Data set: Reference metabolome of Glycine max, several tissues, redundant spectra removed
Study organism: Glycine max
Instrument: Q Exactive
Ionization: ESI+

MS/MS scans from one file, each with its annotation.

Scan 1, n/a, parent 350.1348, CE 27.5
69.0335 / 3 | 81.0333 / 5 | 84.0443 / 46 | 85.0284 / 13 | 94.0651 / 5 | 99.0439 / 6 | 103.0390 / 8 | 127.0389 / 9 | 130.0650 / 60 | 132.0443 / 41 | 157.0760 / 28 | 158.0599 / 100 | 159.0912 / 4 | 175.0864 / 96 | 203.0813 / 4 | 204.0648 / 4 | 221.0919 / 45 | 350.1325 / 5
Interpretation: Likely formula C16H19N3O6 ([M+H]+, ion C16H20N3O6+). Confidence 0.95.
Candidates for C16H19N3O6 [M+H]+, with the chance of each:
NC(CCC(=O)NC(CC1C(=O)Nc2ccccc21)C(=O)O)C(=O)O (in silico) 14%
something else 86%

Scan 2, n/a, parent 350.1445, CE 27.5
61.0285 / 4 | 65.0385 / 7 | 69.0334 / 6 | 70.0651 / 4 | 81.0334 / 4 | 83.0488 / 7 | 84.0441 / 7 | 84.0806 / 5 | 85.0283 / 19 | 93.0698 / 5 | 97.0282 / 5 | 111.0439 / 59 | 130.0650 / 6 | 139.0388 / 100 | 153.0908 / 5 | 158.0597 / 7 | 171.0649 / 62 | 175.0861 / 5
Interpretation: Likely formula C14H20O9 ([M+NH4]+, ion C14H24NO9+). Confidence 0.93.
Candidates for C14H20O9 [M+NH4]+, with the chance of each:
Koaburaside, COc1cc(OC2OC(CO)C(O)C(O)C2O)cc(OC)c1O 23%
Leonuriside A, COc1cc(O)cc(OC)c1OC1OC(CO)C(O)C(O)C1O 10%
COc1ccc(O)c(OC2OC(CO)C(O)C(O)C2O)c1OC 5%
something else 62%

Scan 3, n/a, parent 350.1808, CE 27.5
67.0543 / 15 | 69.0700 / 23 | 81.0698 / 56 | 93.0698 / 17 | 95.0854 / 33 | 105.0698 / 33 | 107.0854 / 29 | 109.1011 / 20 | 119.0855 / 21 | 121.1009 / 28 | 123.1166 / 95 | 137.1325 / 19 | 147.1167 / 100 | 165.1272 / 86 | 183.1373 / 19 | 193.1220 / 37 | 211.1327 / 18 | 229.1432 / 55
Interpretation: Ion formula probably C15H28NO8+. Confidence 0.57.
